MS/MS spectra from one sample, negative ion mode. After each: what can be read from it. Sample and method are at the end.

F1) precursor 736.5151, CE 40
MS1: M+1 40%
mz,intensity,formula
227.2010,100,C14H27O2-
662.4773,37,C35H69NO8P-
59.0125,22,
78.9578,7,
255.2318,7,C16H31O2-
199.1694,6,C12H23O2-
301.7842,4,
452.2758,2,
168.0422,2,
Annotation?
PC 14:0_14:0, C36H72NO8P, [M+CH3COO]-; phosphatidylcholine by its class-specific fragments. Retention 4.5 min.

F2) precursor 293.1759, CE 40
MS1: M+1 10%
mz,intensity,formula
221.1541,100,C14H21O2-
236.1049,68,C13H16O4-•
293.1758,49,C17H25O4- precursor
193.1595,47,C13H21O-
220.1463,45,C14H20O2-•
136.0882,25,
192.1140,21,
249.1856,19,C16H25O2-
96.9587,8,
205.1239,8,C13H17O2-
221.1767,7,
177.0914,6,C11H13O2-
71.0127,5,
60.0205,4,
Which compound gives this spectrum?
Precursor ion composition C17H25O4-; no structure assigned. Retention 4.5 min.

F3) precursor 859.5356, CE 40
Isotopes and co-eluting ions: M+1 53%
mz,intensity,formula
859.5349,100,C45H80O13P- precursor
78.9579,74,
241.0117,36,C6H10O8P-
255.2326,33,C16H31O2-
305.2484,22,C20H33O2-
281.2495,22,
152.9948,21,C3H6O5P-
279.2328,21,C18H31O2-
96.9684,17,
223.0007,8,C6H8O7P-
553.2799,6,
391.2256,5,C19H36O6P-
301.7728,3,
301.8125,3,
Identity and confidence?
Lipid: PI 36:3 (C45H81O13P, [M-H]-). Retention 4.5 min.

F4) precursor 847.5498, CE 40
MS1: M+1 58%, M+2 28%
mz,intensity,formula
309.2802,100,C20H37O2-
847.5438,61,C48H80O10P- precursor
327.2334,45,C22H31O2-
78.9577,31,
281.2488,26,C18H33O2-
267.2334,21,C17H31O2-
301.7769,18,
152.9950,16,C3H6O5P-
283.2457,13,
241.0109,12,C6H10O8P-
307.2649,10,C20H35O2-
96.9685,9,H2O4P-
309.3168,8,C21H41O-
301.8191,8,
Which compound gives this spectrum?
PG 20:1_22:6, C48H81O10P, [M-H]-; phosphatidylglycerol (or its isomer BMP) by its class-specific fragments. Retention 4.6 min.

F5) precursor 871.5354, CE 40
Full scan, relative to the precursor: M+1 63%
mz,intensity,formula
871.5331,100,C46H80O13P- precursor
78.9577,76,
281.2495,39,
241.0119,33,C6H10O8P-
152.9950,27,C3H6O5P-
291.2344,24,
223.0002,13,C6H8O7P-
96.9682,13,
301.7928,10,
93.0705,10,C7H9-
588.5152,9,
198.1161,8,
217.1006,8,C10H18O3P-
70.8822,7,
Which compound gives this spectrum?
Head-group and chain ions give phosphatidylinositol: PI 18:1_19:3, C46H81O13P, [M-H]-. Retention 4.4 min.

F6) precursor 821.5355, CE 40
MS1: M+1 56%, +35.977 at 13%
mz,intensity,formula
281.2486,100,C18H33O2-
329.2490,62,C22H33O2-
821.5316,32,C46H78O10P- precursor
305.2479,13,C20H33O2-
283.2669,13,
152.9954,12,C3H6O5P-
301.8069,9,
78.9580,9,O3P-
279.2326,8,C18H31O2-
285.2587,7,C21H33-
327.2340,6,
307.2661,6,
59.0127,5,
331.2671,4,
Identity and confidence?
PG 18:1_22:5, C46H79O10P, [M-H]-; phosphatidylglycerol (or its isomer BMP) by its class-specific fragments. Retention 4.4 min.

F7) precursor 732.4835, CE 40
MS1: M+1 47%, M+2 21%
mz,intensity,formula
255.2328,100,C16H31O2-
78.9577,75,
645.4496,64,C35H66O8P-
152.9946,57,
391.2254,37,C19H36O6P-
253.2169,29,C16H29O2-
283.2651,16,
732.4802,11,C38H71NO10P- precursor
409.2361,9,C19H38O7P-
301.7757,8,
96.9684,7,
389.2066,6,
419.2568,6,C21H40O6P-
301.8167,6,
What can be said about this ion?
PS 16:0_16:1, C38H72NO10P, [M-H]-; phosphatidylserine by its class-specific fragments. Retention 4.5 min.

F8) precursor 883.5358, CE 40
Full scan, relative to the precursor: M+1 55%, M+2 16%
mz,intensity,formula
883.5350,100,C47H80O13P- precursor
78.9578,57,
281.2485,37,C18H33O2-
241.0119,25,C6H10O8P-
152.9947,16,
303.2333,13,C20H31O2-
301.7812,11,
96.9684,11,
417.2434,9,C28H33O3-
579.2902,7,
223.0016,6,C6H8O7P-
279.2325,5,C18H31O2-
305.2478,3,C20H33O2-
259.0236,3,C13H7O6-
Identity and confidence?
Level 3: PI 18:1_20:4 | C47H81O13P | [M-H]-. Retention 4.4 min.

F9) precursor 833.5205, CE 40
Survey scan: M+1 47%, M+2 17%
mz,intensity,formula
833.5197,100,C43H78O13P- precursor
78.9578,80,
281.2486,56,C18H33O2-
253.2175,55,C16H29O2-
241.0119,45,C6H10O8P-
152.9947,21,C3H6O5P-
96.9686,20,H2O4P-
255.2337,18,
279.2326,15,C18H31O2-
223.0013,8,C6H8O7P-
417.2417,7,C21H38O6P-
301.8036,5,
579.2926,4,C27H48O11P-
590.5754,4,
Which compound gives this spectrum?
[M-H]- of PI 16:1_18:1, C43H79O13P (rule-based lipid annotation). Chain lengths come from the fragments; sn-positions and double-bond positions are open. Retention 4.4 min.

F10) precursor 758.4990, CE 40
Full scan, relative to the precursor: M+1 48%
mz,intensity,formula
78.9577,100,
671.4664,98,C37H68O8P-
281.2484,92,C18H33O2-
152.9948,90,C3H6O5P-
417.2419,35,C21H38O6P-
253.2171,34,C16H29O2-
255.2324,32,C16H31O2-
283.2639,29,C18H35O2-
758.5018,18,C40H73NO10P- precursor
391.2251,15,C19H36O6P-
419.2560,13,C21H40O6P-
96.9686,12,H2O4P-
279.2327,11,C18H31O2-
435.2541,11,C24H38NO4P-•
Which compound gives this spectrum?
PS 16:1_18:1, C40H74NO10P, [M-H]-; phosphatidylserine by its class-specific fragments. Retention 4.5 min.

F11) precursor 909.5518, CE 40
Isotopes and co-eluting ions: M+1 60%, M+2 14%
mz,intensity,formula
909.5499,100,C49H82O13P- precursor
78.9579,77,
241.0123,33,C6H10O8P-
307.2641,26,C20H35O2-
303.2338,20,
152.9952,13,C3H6O5P-
301.7803,12,
96.9687,11,H2O4P-
809.8017,10,
303.1652,10,
102.1279,9,
206.0932,8,
Which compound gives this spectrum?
phosphatidylinositol; PI 20:2_20:4; C49H83O13P; [M-H]-. Retention 4.5 min.

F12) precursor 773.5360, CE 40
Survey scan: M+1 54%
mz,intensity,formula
281.2486,100,C18H33O2-
773.5345,17,C42H78O10P- precursor
152.9947,3,
78.9578,3,
301.7766,3,
What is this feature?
PG 18:1_18:1, C42H79O10P, [M-H]-; phosphatidylglycerol (or its isomer BMP) by its class-specific fragments. Retention 4.5 min.

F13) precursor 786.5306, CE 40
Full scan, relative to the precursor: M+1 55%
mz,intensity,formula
251.2015,100,C16H27O2-
253.2176,85,C16H29O2-
712.4908,71,C39H71NO8P-
59.0125,46,
78.9579,26,
301.8115,21,
277.2175,18,C18H29O2-
301.7723,16,
225.1875,14,
227.2010,13,C14H27O2-
279.2324,11,C18H31O2-
140.0265,8,
Best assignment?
Fragments are those of a phosphatidylcholine. Mass fits PC 16:1_16:2, C40H74NO8P, as [M+CH3COO]-. Retention 4.4 min.

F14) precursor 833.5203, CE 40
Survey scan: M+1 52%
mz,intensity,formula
833.5200,100,C43H78O13P- precursor
78.9578,77,
255.2331,66,C16H31O2-
279.2332,57,C18H31O2-
241.0119,35,C6H10O8P-
152.9948,21,C3H6O5P-
96.9684,19,
391.2271,10,C26H31O3-
301.8013,7,
553.2777,6,C25H46O11P-
59.0126,5,
223.0017,5,C6H8O7P-
181.1377,3,
261.2242,3,
Identity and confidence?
Lipid: PI 16:0_18:2 (C43H79O13P, [M-H]-). Retention 4.6 min.

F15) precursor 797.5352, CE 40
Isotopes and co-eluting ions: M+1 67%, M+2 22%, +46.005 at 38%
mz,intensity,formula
281.2484,100,C18H33O2-
305.2485,82,C20H33O2-
797.5327,35,C44H78O10P- precursor
301.7733,9,
307.2661,8,
279.2337,7,
78.9582,6,O3P-
301.8149,5,
305.2865,5,
221.7863,3,
59.0125,3,
152.9623,3,
556.1859,3,
75.0980,3,
Which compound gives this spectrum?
Ion C44H78O10P-, likely [M-H]- of C44H79O10P; structure open. Likely class: Glycerophospholipids. Estimated probability 0.97. Retention 4.6 min.

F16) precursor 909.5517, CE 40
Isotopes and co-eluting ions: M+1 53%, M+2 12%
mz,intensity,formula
909.5537,100,C49H82O13P- precursor
78.9578,56,
281.2475,28,C18H33O2-
301.7698,20,
241.0126,19,C6H10O8P-
301.8095,16,
96.9689,15,H2O4P-
152.9950,14,C3H6O5P-
215.2668,13,
882.1223,12,
329.2475,12,C22H33O2-
541.5314,11,
126.9243,11,
283.1888,11,
Best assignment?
[M-H]- of PI 18:1_22:5, C49H83O13P (rule-based lipid annotation). Double-bond positions are not determined. Retention 4.4 min.

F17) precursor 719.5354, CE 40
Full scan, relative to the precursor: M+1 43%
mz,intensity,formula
78.9578,100,
659.5135,73,C36H72N2O6P-
168.0422,38,C4H11NO4P-
255.2325,15,C16H31O2-
253.2178,14,C16H29O2-
152.9949,5,
301.7903,4,
250.0585,2,
262.8487,2,
56.9327,2,
254.0033,2,
Identity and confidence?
Fragments are those of a sphingomyelin. Mass fits SM 32:1;O2, C37H75N2O6P, as [M+HCOO]-. Retention 4.5 min.

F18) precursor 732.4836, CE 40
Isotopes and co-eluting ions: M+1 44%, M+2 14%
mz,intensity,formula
255.2331,100,C16H31O2-
78.9578,70,
152.9950,64,C3H6O5P-
645.4518,58,
391.2255,37,C19H36O6P-
253.2179,30,C16H29O2-
732.4808,11,C38H71NO10P- precursor
96.9686,9,H2O4P-
409.2371,9,
301.8061,8,
220.2229,6,
218.9562,5,
118.0962,5,
Annotation?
Lipid: PS 16:0_16:1 (C38H72NO10P, [M-H]-). Retention 4.6 min.

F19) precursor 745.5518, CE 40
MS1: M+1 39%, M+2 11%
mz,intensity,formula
78.9578,100,
685.5287,71,C38H74N2O6P-
168.0423,25,C4H11NO4P-
253.2174,20,C16H29O2-
281.2490,16,C18H33O2-
227.2019,9,C14H27O2-
688.4915,8,C37H71NO8P-
301.7711,6,
61.9871,5,
301.8135,4,
152.9953,4,
279.2327,2,
365.3626,2,
374.3749,2,
Identity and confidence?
sphingomyelin; SM 34:2;O2; C39H77N2O6P; [M+HCOO]-. Retention 4.6 min.

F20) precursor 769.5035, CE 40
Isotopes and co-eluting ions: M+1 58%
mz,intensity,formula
303.2330,100,C20H31O2-
769.5018,80,C42H74O10P- precursor
255.2330,54,C16H31O2-
152.9953,44,C3H6O5P-
78.9577,31,
137.8805,21,
380.0515,20,
376.0891,20,
253.2191,20,
Annotation?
Lipid: PG 16:0_20:4 (C42H75O10P, [M-H]-). Retention 4.4 min.

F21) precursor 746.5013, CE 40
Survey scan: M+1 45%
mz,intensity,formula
78.9579,100,
255.2327,89,C16H31O2-
281.2493,82,C18H33O2-
253.2171,81,C16H29O2-
746.5054,67,C39H73NO10P- precursor
152.9945,66,
645.4500,57,C35H66O8P-
282.2519,51,
251.2015,34,C16H27O2-
301.7935,27,
686.4795,27,
227.2012,25,C14H27O2-
254.2202,23,
391.2228,19,
What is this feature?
Fragments are those of a phosphatidylcholine. Mass fits PC 14:0_16:2, C38H72NO8P, as [M+HCOO]-. Retention 4.4 min.

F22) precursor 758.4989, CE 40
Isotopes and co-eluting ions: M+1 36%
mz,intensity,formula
281.2484,100,C18H33O2-
78.9578,73,
671.4666,68,C37H68O8P-
152.9948,55,C3H6O5P-
417.2417,42,C21H38O6P-
253.2171,37,C16H29O2-
435.2522,16,C21H40O7P-
758.4991,13,C40H73NO10P- precursor
389.2102,13,C19H34O6P-
96.9683,9,
255.2330,6,C16H31O2-
253.2446,3,
301.8085,3,
Best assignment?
Fragments are those of a phosphatidylserine. Mass fits PS 16:1_18:1, C40H74NO10P, as [M-H]-. Double-bond positions are not determined. Retention 4.4 min.

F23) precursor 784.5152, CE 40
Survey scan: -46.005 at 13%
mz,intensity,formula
78.9577,100,
281.2482,76,C18H33O2-
152.9945,69,
697.4819,56,C39H70O8P-
279.2313,45,
307.2654,31,
417.2442,27,C28H33O3-
443.2616,21,
253.2169,17,C16H29O2-
301.7975,14,
415.2261,11,C21H36O6P-
154.0534,10,
592.9824,10,
582.5872,9,
Which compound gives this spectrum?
PS 36:3, C42H76NO10P, [M-H]-; phosphatidylserine by its class-specific fragments. Retention 4.5 min.

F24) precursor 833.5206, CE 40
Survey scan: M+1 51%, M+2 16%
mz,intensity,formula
833.5185,100,C43H78O13P- precursor
78.9579,90,
255.2325,48,C16H31O2-
241.0118,47,C6H10O8P-
279.2324,39,C18H31O2-
281.2492,31,C18H33O2-
96.9685,29,
152.9949,27,C3H6O5P-
253.2178,25,C16H29O2-
301.7874,23,
283.2640,19,C18H35O2-
251.2021,17,C16H27O2-
223.0009,9,C6H8O7P-
391.2246,8,C19H36O6P-
What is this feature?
[M-H]- of PI 34:2, C43H79O13P (rule-based lipid annotation). Retention 4.5 min.

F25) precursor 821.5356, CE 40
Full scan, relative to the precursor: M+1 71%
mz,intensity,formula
283.2649,100,C18H35O2-
821.5273,63,C46H78O10P- precursor
327.2341,52,
301.7934,43,
281.2476,40,C18H33O2-
78.9578,36,
329.2484,29,C22H33O2-
152.9954,22,C3H6O5P-
305.2487,21,C20H33O2-
241.0108,14,C6H10O8P-
716.7435,8,
242.7349,8,
57.9227,7,
148.0977,7,
What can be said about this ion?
Level 3: PG 40:6 | C46H79O10P | [M-H]-. Only the total of carbons and double bonds is known. Retention 4.5 min.

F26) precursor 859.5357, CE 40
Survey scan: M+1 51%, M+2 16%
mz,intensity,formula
859.5349,100,C45H80O13P- precursor
78.9579,77,
279.2328,63,C18H31O2-
281.2485,60,C18H33O2-
241.0114,41,C6H10O8P-
152.9947,21,C3H6O5P-
96.9685,18,H2O4P-
223.0014,8,C6H8O7P-
417.2410,8,C21H38O6P-
301.7997,8,
253.2174,8,C16H29O2-
307.2632,6,C20H35O2-
579.2941,5,C27H48O11P-
259.0228,4,C6H12O9P-
What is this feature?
Fragments are those of a phosphatidylinositol. Mass fits PI 18:1_18:2, C45H81O13P, as [M-H]-. Retention 4.5 min.

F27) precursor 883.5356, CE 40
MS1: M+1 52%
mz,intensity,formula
883.5350,100,C47H80O13P- precursor
78.9579,64,
241.0114,33,C6H10O8P-
283.2645,21,C18H35O2-
96.9685,18,
152.9946,18,
281.2491,14,C18H33O2-
303.2335,7,C20H31O2-
255.2333,5,C16H31O2-
279.2328,5,C18H31O2-
301.2189,4,
301.7907,4,
223.0004,4,C6H8O7P-
305.2487,4,C20H33O2-
Best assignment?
[M-H]- of PI 38:5, C47H81O13P (rule-based lipid annotation). Retention 4.5 min.

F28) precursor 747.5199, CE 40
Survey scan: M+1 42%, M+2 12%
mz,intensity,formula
281.2486,100,C18H33O2-
255.2328,96,C16H31O2-
747.5189,40,C40H76O10P- precursor
78.9578,16,
687.5381,6,
152.9945,6,
301.7764,3,
254.2211,3,
168.0426,2,
Best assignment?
Lipid: PG 16:0_18:1 (C40H77O10P, [M-H]-). Retention 4.5 min.

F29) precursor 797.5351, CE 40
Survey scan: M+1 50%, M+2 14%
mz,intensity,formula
281.2487,100,C18H33O2-
305.2487,75,C20H33O2-
797.5351,33,C44H78O10P- precursor
279.2326,26,C18H31O2-
307.2642,25,C20H35O2-
78.9579,7,
301.7846,7,
152.9953,7,C3H6O5P-
255.2331,4,C16H31O2-
305.2084,3,
333.2802,3,
253.2170,3,
59.0129,3,
331.2657,3,
Which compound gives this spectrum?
Fragments are those of a phosphatidylglycerol (or its isomer BMP). Mass fits PG 18:1_20:3, C44H79O10P, as [M-H]-. Retention 4.5 min.

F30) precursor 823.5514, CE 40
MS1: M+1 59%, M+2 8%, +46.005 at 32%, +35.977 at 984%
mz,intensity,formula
307.2643,100,C20H35O2-
281.2478,78,C18H33O2-
305.2480,77,C20H33O2-
823.5449,61,C46H80O10P- precursor
331.2629,56,C22H35O2-
301.7893,52,
152.9952,23,C3H6O5P-
78.9583,14,O3P-
243.2238,12,
159.0263,10,
191.2472,10,
108.0858,9,
87.9016,9,
What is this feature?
Fragments are those of a phosphatidylglycerol (or its isomer BMP). Mass fits PG 40:5, C46H81O10P, as [M-H]-. Retention 4.6 min.

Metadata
Organism or sample type: Homo sapiens
Instrument: Thermo Q Exactive HF hybrid Orbitrap
Study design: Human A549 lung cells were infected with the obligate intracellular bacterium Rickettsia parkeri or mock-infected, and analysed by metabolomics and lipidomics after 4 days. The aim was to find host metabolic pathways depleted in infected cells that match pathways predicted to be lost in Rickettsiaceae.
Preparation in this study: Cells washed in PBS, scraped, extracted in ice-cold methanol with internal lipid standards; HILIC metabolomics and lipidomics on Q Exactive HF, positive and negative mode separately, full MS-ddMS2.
Material: A549 cells
Time: 4 days
Strain: A549
Treatment: mock infection (DMEM only)
Study: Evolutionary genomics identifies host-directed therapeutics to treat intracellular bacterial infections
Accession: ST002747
